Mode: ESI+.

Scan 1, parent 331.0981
105.032 (87, C7H5O+), 137.059 (6, C8H9O2+), 149.058 (10, C9H9O2+), 167.055 (6, C5H11O6+), 177.054 (11, C10H9O3+), 191.069 (16, C11H11O3+), 201.056 (6), 214.998 (6), 251.092 (8), 267.009 (5), 297.061 (11), 311.113 (38), 312.117 (16), 331.098 (100, C12H20NaO9+ (precursor))
-> Likely formula C12H20O9 ([M+Na]+, ion C12H20NaO9+). Another ion of the same compound would help confirm this. Estimated probability 0.90. It comes off at 1.4 min.

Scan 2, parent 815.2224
127.035 (6), 145.047 (6, C6H9O4+), 163.060 (2), 187.060 (2), 233.119 (2), 332.052 (10), 347.075 (100, C17H15O8+), 348.078 (17), 349.079 (5), 653.172 (21), 654.167 (6), 811.426 (10), 812.426 (11), 813.332 (3)
-> Likely formula C35H42O22 ([M+H]+, ion C35H43O22+). Estimated probability 0.92. It comes off at 2.5 min.
Structure candidates for C35H42O22 [M+H]+, most likely first: COc1cc(-c2oc3c(OC)c(O)cc(O)c3c(=O)c2OC2OC(COC(=O)CC(C)(O)CC(=O)OC3OC(CO)C(O)C(O)C3O)C(O)C(O)C2O)ccc1O 0.16; not listed 0.84

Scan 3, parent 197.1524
81.069 (20, C6H9+), 95.084 (14, C7H11+), 96.087 (7), 97.099 (8, C7H13+), 119.084 (12, C9H11+), 121.101 (10, C9H13+), 133.100 (18, C10H13+), 135.116 (11, C10H15+), 137.131 (35, C10H17+), 161.132 (77, C12H17+), 174.972 (18), 179.142 (100, C12H19O+), 180.149 (12), 197.151 (90, C12H21O2+ (precursor))
-> The ion is C12H21O2+. Estimated probability 1.00. It comes off at 4.3 min.

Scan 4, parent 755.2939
145.029 (7, C9H5O2+), 177.055 (16), 193.121 (7, C12H17O2+), 205.033 (8, C7H9O7+), 207.064 (8, C11H11O4+), 285.099 (8), 303.099 (17), 389.137 (100), 390.145 (14), 391.141 (7), 439.080 (7), 483.055 (13, C14H20NaO17+), 598.164 (7), 752.334 (6)
-> Likely formula C15H26O10 ([2M+Na]+, ion C30H52NaO20+). Class: Saccharolipids. Another ion of the same compound would help confirm this. Estimated probability 0.91. It comes off at 1.7 min.

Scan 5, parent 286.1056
168.083 (3), 182.060 (13, C12H8NO+), 215.058 (4), 225.077 (35), 226.080 (4), 241.073 (4), 244.037 (4), 253.041 (3), 253.071 (24), 270.074 (10, C15H12NO4+), 271.081 (31), 272.085 (4), 273.061 (4), 286.106 (100, C16H16NO4+ (precursor))
-> Likely formula C16H15NO4 ([M+H]+, ion C16H16NO4+). Estimated probability 0.95. It comes off at 4.9 min.
Structure candidates for C16H15NO4 [M+H]+, most likely first: Arborinine, COc1cc2c(c(O)c1OC)c(=O)c1ccccc1n2C 0.12; 2-hydroxy-1,3-dimethoxy-10-methylacridin-9-one, COc1cc2c(c(OC)c1O)c(=O)c1ccccc1n2C 0.03; not listed 0.85

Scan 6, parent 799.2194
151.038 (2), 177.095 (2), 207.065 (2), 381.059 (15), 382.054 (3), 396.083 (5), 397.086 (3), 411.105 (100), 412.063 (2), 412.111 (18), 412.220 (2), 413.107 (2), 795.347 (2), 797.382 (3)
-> The ion is C40H40NaO16+. Class: Flavonoids. Estimated probability 0.98. It comes off at 4.6 min.

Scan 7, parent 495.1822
147.114 (4), 189.126 (4), 207.138 (3, C13H19O2+), 229.121 (8, C15H17O2+), 245.062 (6), 287.037 (5), 289.051 (53), 290.056 (8), 305.106 (5, C9H21O11+), 311.151 (5), 323.115 (3), 365.129 (3), 451.193 (5, C21H32NaO9+), 495.183 (100, C22H32NaO11+ (precursor))
-> Likely formula C22H32O11 ([M+Na]+, ion C22H32NaO11+). Estimated probability 0.92. It comes off at 2.2 min.

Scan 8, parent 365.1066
85.029 (76, C4H5O2+), 87.008 (30, C3H3O3+), 105.016 (75, C3H5O4+), 109.027 (41, C6H5O2+), 115.038 (71, C5H7O3+), 127.037 (98, C6H7O3+), 145.049 (100, C6H9O4+), 159.027 (77, C6H7O5+), 213.041 (49), 217.099 (29), 231.047 (98, C9H11O7+), 249.059 (51, C9H13O8+), 347.098 (90, C14H19O10+), 363.095 (44)
-> The ion is C14H21O11+. Estimated probability 0.98. It comes off at 1.3 min.

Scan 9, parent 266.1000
84.044 (31, C4H6NO+), 91.054 (32, C7H7+), 96.043 (5), 102.053 (26, C4H8NO2+), 130.049 (100, C5H8NO3+), 131.049 (6), 135.022 (5), 148.060 (65, C5H10NO4+), 162.052 (6), 177.053 (6), 220.093 (7), 245.075 (5), 248.087 (9), 266.098 (50, C13H16NO5+ (precursor))
-> Formula C13H15NO5, ion [M+H]+. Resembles N-Phenylacetylglutamic acid (O=C(O)CCC(NC(=O)Cc1ccccc1)C(=O)O) but not peak for peak; possibly an isomer. Compound class: Organic acids and derivatives / Carboxylic acids and derivatives. It comes off at 1.9 min.

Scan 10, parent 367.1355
126.999 (10, C3H4NaO4+), 147.043 (6, C9H7O2+), 167.067 (2, C7H12NaO3+), 175.037 (1, C10H7O3+), 177.050 (2, C8H10NaO3+), 191.083 (2), 201.121 (2), 207.062 (3), 244.098 (2), 263.123 (29), 264.129 (2), 305.138 (4), 329.273 (1), 367.136 (100, C16H24NaO8+ (precursor))
-> Likely formula C16H24O8 ([M+Na]+, ion C16H24NaO8+). Class: Carboxylic acids and derivatives. Estimated probability 0.93. It comes off at 1.8 min.

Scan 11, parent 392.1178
85.028 (4), 127.038 (100, C6H7O3+), 128.037 (4), 143.033 (3), 145.049 (2), 151.038 (7, C8H7O3+), 169.051 (2), 219.017 (2), 235.055 (2), 305.120 (2), 347.130 (7), 375.093 (17, C15H19O11+), 387.058 (2), 392.121 (4)
-> Likely formula C15H18O11 ([M+NH4]+, ion C15H22NO11+). Estimated probability 0.96. It comes off at 1.1 min.
Structure candidates for C15H18O11 [M+NH4]+, most likely first: O=C(O)CC(=O)OCC1OC(Oc2cc(O)cc(O)c2)C(O)C(O)C1O (in silico) 0.18; not listed 0.82

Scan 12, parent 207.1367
109.065 (7, C7H9O+), 119.047 (9, C8H7O+), 119.085 (19, C9H11+), 121.065 (9, C8H9O+), 121.100 (36, C9H13+), 123.116 (16, C9H15+), 137.059 (8, C8H9O2+), 147.047 (10), 147.117 (13, C11H15+), 151.075 (18, C9H11O2+), 161.132 (46, C12H17+), 175.041 (9), 189.125 (20, C13H17O+), 207.137 (100, C13H19O2+ (precursor))
-> The ion is C13H19O2+. Estimated probability 0.99. It comes off at 2.6 min.

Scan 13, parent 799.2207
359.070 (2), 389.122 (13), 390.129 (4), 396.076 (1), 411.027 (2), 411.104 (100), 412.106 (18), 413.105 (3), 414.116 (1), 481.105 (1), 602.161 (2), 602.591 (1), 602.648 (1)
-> The ion is C40H40NaO16+. Class: Flavonoids. Estimated probability 0.98. It comes off at 6.0 min.

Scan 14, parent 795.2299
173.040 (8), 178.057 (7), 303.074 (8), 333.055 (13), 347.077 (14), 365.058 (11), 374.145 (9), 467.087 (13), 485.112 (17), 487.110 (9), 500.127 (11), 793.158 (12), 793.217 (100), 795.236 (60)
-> Not annotated. It comes off at 2.2 min.

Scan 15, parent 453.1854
160.075 (22, C10H10NO+), 161.078 (2), 170.074 (1), 184.076 (1, C12H10NO+), 188.071 (1), 202.084 (5, C12H12NO2+), 205.132 (4, C12H17N2O+), 206.135 (1), 364.141 (1), 367.187 (1, C18H27N2O6+), 408.123 (1, C19H22NO9+), 409.198 (4, C20H29N2O7+), 451.137 (1), 453.186 (100, C21H29N2O9+ (precursor))
-> Likely formula C21H28N2O9 ([M+H]+, ion C21H29N2O9+). Estimated probability 0.94. It comes off at 1.3 min.
Structure candidates for C21H28N2O9 [M+H]+, most likely first: CN(C)CCc1c[nH]c2ccc(OC3OC(COC(=O)CC(=O)O)C(O)C(O)C3O)cc12 (in silico) 0.12; CN(C)CCc1c[nH]c2cccc(OC3OC(COC(=O)CC(=O)O)C(O)C(O)C3O)c12 (in silico) 0.06; not listed 0.82

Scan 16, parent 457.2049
127.039 (10, C6H7O3+), 133.097 (8), 147.041 (13), 149.097 (9), 151.110 (28, C10H15O+), 174.103 (8), 189.126 (73, C13H17O+), 190.128 (13), 191.143 (29, C13H19O+), 193.153 (10), 209.153 (100, C13H21O2+), 210.156 (11), 213.042 (7), 231.045 (8)
-> Likely formula C22H32O10 ([M+H]+, ion C22H33O10+). Estimated probability 0.91. It comes off at 3.0 min.
Structure candidates for C22H32O10 [M+H]+, most likely first: CC1=CC(=O)CC(C)(C)C1C=CC(C)OC1OC(COC(=O)CC(=O)O)C(O)C(O)C1O (in silico) 0.19; not listed 0.81

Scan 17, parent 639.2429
434.201 (4), 465.185 (3), 466.193 (5), 479.208 (6), 480.214 (7), 517.215 (5), 523.227 (3), 535.237 (8), 552.232 (12), 553.235 (8, C33H33N2O6+), 579.224 (17, C33H31N4O6+), 580.230 (4), 621.238 (7), 639.242 (100, C35H35N4O8+ (precursor))
-> Likely formula C35H34N4O8 ([M+H]+, ion C35H35N4O8+). Class: Tetrapyrroles and derivatives. Estimated probability 0.91. It comes off at 8.5 min.

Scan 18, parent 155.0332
111.042 (6, C6H7O2+), 126.091 (10), 129.992 (9), 136.031 (6), 137.022 (100, C7H5O3+), 138.024 (11), 139.996 (14), 141.005 (12), 141.965 (4), 142.988 (13), 152.058 (8), 152.949 (6), 155.032 (62, C7H7O4+ (precursor))
-> Likely formula C7H6O4 ([M+H]+, ion C7H7O4+). Class: Benzene and substituted derivatives. Estimated probability 0.91. It comes off at 1.1 min.
Structure candidates for C7H6O4 [M+H]+, most likely first: 2,5-dihydroxybenzoic acid, O=C(O)c1cc(O)ccc1O 0.21; 2,3-Dihydroxybenzoic acid, O=C(O)c1cccc(O)c1O 0.03; not listed 0.76

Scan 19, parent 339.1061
81.032 (10, C5H5O+), 85.027 (6, C4H5O2+), 91.053 (91, C7H7+), 97.026 (6, C5H5O2+), 109.028 (10, C6H5O2+), 127.038 (100, C6H7O3+), 173.050 (9), 177.047 (6), 199.073 (8, C13H11O2+), 231.048 (28, C9H11O7+), 249.064 (5), 263.012 (5), 337.106 (32), 339.104 (9, C16H19O8+ (precursor))
-> The ion is C16H19O8+. Estimated probability 0.95. It comes off at 2.1 min.
Structure candidates for C16H20O9 [M+H-H2O]+, most likely first: O=C(O)CC(=O)OCC1OC(OCc2ccccc2)C(O)C(O)C1O 0.30; not listed 0.70

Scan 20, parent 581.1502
283.055 (7, C16H11O5+), 299.061 (14, C9H15O11+), 329.067 (45, C10H17O12+), 330.065 (7), 339.086 (9), 353.067 (6, C12H17O12+), 353.103 (11, C13H21O11+), 383.075 (8), 413.084 (15, C21H17O9+), 431.097 (18), 449.104 (45, C21H21O11+), 450.104 (8), 579.335 (7), 581.150 (100, C26H29O15+ (precursor))
-> The ion is C26H29O15+. Estimated probability 0.99. It comes off at 2.1 min.

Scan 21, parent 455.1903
85.026 (8, C4H5O2+), 123.112 (7), 133.065 (6, C9H9O+), 133.102 (11), 145.100 (11, C11H13+), 147.116 (9, C11H15+), 189.126 (100, C13H17O+), 190.131 (15), 207.137 (14, C13H19O2+), 406.104 (14), 437.172 (8), 453.131 (7), 453.212 (8), 455.186 (13, C22H31O10+ (precursor))
-> The ion is C22H31O10+. Estimated probability 0.99. It comes off at 2.2 min.

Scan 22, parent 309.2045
83.084 (3), 119.084 (2), 125.096 (3), 135.075 (3), 147.080 (4), 163.111 (3), 189.111 (7, C9H17O4+), 211.131 (3), 223.132 (12, C13H19O3+), 255.173 (3), 273.185 (6, C18H25O2+), 291.195 (100, C18H27O3+), 292.198 (11), 309.209 (4)
-> Likely formula C18H28O4 ([M+H]+, ion C18H29O4+). Estimated probability 0.81. It comes off at 6.4 min.

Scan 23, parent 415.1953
93.069 (17, C7H9+), 107.085 (8, C8H11+), 119.084 (39, C9H11+), 121.100 (100, C9H13+), 122.103 (9), 127.038 (9, C6H7O3+), 131.085 (8, C10H11+), 145.049 (11, C6H9O4+), 149.095 (94, C10H13O+), 167.106 (58, C10H15O2+), 253.142 (6, C14H21O4+), 283.151 (10, C15H23O5+), 293.135 (16, C16H21O5+), 311.147 (72, C16H23O6+)
-> The ion is C20H31O9+. Estimated probability 0.99. It comes off at 3.1 min.

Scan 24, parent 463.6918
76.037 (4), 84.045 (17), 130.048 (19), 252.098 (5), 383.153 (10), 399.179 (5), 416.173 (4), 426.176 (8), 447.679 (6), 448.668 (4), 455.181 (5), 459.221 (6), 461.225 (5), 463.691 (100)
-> No annotation. It comes off at 7.4 min.

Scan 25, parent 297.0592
97.029 (4, C5H5O2+), 97.102 (11), 105.033 (100, C7H5O+), 113.022 (5, C5H5O3+), 123.039 (4), 134.124 (5), 157.100 (5), 159.047 (5), 164.044 (5), 166.942 (4), 174.093 (5), 177.057 (17), 295.165 (7), 297.059 (8, C13H13O8+ (precursor))
-> The ion is C13H13O8+. Another ion of the same compound would help confirm this. Estimated probability 0.95. It comes off at 1.5 min.

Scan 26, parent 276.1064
85.064 (4), 102.089 (7, C5H12NO+), 112.073 (9), 120.079 (6, C8H10N+), 130.086 (11, C6H12NO2+), 144.102 (100, C7H14NO2+), 145.106 (7), 148.095 (4, C6H14NO3+), 177.052 (11, C10H9O3+), 190.106 (31, C8H16NO4+), 234.038 (4), 234.095 (11, C9H16NO6+), 258.097 (13, C11H16NO6+), 276.105 (63, C11H18NO7+ (precursor))
-> Likely formula C11H17NO7 ([M+H]+, ion C11H18NO7+). Class: Carboxylic acids and derivatives. Estimated probability 0.94. It comes off at 1.3 min.

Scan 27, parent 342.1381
85.027 (65, C4H5O2+), 97.026 (23), 105.016 (50, C3H5O4+), 127.038 (91, C6H7O3+), 145.047 (40, C6H9O4+), 159.027 (32, C6H7O5+), 189.039 (24), 231.045 (26), 249.056 (100, C9H13O8+), 250.068 (19), 295.064 (40), 307.104 (34), 337.075 (31), 340.065 (39)
-> Likely formula C12H20O10 ([M+NH4]+, ion C12H24NO10+). Estimated probability 0.95. It comes off at 1.1 min.

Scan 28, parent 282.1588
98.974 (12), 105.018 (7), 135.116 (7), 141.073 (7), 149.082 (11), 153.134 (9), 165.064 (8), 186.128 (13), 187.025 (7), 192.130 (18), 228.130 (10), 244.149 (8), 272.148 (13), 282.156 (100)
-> Unknown. It comes off at 3.3 min.

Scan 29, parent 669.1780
127.038 (3), 143.070 (3), 175.039 (9, C10H7O3+), 207.064 (21, C11H11O4+), 251.129 (3), 258.051 (4), 286.045 (23), 301.069 (100, C16H13O6+), 302.074 (17), 303.076 (3), 361.091 (17, C18H17O8+), 362.093 (4), 413.180 (3), 669.180 (32, C33H33O15+ (precursor))
-> Likely formula C33H32O15 ([M+H]+, ion C33H33O15+). Class: Flavonoids. Estimated probability 0.93. It comes off at 3.7 min.
Structure candidates for C33H32O15 [M+H]+, most likely first: COc1cc(-c2cc(=O)c3c(O)cc(OC4OC(COC(=O)C=Cc5cc(OC)c(O)c(OC)c5)C(O)C(O)C4O)cc3o2)ccc1O (in silico) 0.15; COc1cc(C=CC(=O)OCC2OC(Oc3cc4oc(-c5ccc(O)cc5)cc(=O)c4c(O)c3OC)C(O)C(O)C2O)cc(OC)c1O 0.07; not listed 0.78

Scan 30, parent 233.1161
122.106 (12), 133.102 (14, C10H13+), 145.030 (12), 145.100 (21, C11H13+), 159.120 (17), 169.099 (14, C13H13+), 173.052 (12), 173.096 (33, C12H13O+), 187.112 (36, C13H15O+), 188.954 (12), 197.827 (14), 215.106 (100, C14H15O2+), 216.106 (24), 233.117 (67, C14H17O3+ (precursor))
-> The ion is C14H17O3+. Estimated probability 1.00. It comes off at 3.5 min.

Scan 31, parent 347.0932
121.029 (11, C7H5O2+), 145.049 (2, C6H9O4+), 159.079 (2, C11H11O+), 168.065 (3), 194.969 (2), 231.935 (2), 234.994 (2), 243.174 (2), 281.069 (2), 303.103 (21, C11H20NaO8+), 304.121 (2), 311.082 (2), 336.999 (3), 347.093 (100, C12H20NaO10+ (precursor))
-> Likely formula C12H20O10 ([M+Na]+, ion C12H20NaO10+). Another ion of the same compound would help confirm this. Estimated probability 0.92. It comes off at 1.0 min.

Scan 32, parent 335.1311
85.025 (12), 105.016 (12, C3H5O4+), 111.080 (39, C7H11O+), 127.038 (14, C6H7O3+), 147.079 (12, C10H11O+), 149.094 (11, C10H13O+), 153.089 (42, C9H13O2+), 165.090 (14, C10H13O2+), 177.089 (43, C11H13O2+), 189.039 (12, C7H9O6+), 195.101 (100, C11H15O3+), 196.106 (11), 249.063 (14), 299.109 (29, C14H19O7+)
-> The ion is C14H23O9+. Another ion of the same compound would help confirm this. Estimated probability 0.95. It comes off at 2.0 min.

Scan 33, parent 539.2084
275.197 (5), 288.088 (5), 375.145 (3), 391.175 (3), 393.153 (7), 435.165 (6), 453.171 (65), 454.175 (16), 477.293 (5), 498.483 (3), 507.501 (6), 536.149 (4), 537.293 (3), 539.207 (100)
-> No annotation. It comes off at 3.8 min.

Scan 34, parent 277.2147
79.054 (15, C6H7+), 93.069 (16, C7H9+), 97.100 (4, C7H13+), 107.085 (7, C8H11+), 119.084 (4, C9H11+), 121.099 (23, C9H13+), 131.083 (7, C10H11+), 133.100 (4, C10H13+), 135.115 (20, C10H15+), 149.131 (7, C11H17+), 173.125 (4), 221.149 (5), 259.206 (4, C18H27O+), 277.215 (100, C18H29O2+ (precursor))
-> The ion is C18H29O2+. Estimated probability 1.00. It comes off at 6.8 min.

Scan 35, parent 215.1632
81.069 (9, C6H9+), 91.054 (8, C7H7+), 95.086 (41, C7H11+), 97.066 (24), 97.099 (11, C7H13+), 119.086 (19, C9H11+), 121.100 (11, C9H13+), 133.099 (9, C10H13+), 137.132 (16, C10H17+), 161.131 (69, C12H17+), 179.143 (100, C12H19O+), 180.146 (19), 197.151 (40, C12H21O2+), 198.158 (11)
-> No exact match. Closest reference: 3-hydroxylauric acid, CCCCCCCCCC(O)CC(=O)O ([M+H]+ 217.1798), shifted by -2.0157 (-H2). (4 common, 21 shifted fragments) Formula C12H22O3, [M+H]+. Likely change: two fewer hydrogens (one more ring or double bond). The scaffold is a hypothesis. It comes off at 4.3 min.

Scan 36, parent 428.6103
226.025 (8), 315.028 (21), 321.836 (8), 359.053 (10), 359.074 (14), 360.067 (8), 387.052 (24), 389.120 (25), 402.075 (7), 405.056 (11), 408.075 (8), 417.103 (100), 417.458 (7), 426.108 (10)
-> No annotation. It comes off at 6.0 min.

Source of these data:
Sample origin: Citrus sinensis
MS platform: maXis 4G
Preparation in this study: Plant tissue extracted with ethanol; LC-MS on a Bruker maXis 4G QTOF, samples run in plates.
Sample metadata: strain: Valencia; genotype: rootstock: Swingle; hlb disease rating: 5; material: Budwood
Dataset: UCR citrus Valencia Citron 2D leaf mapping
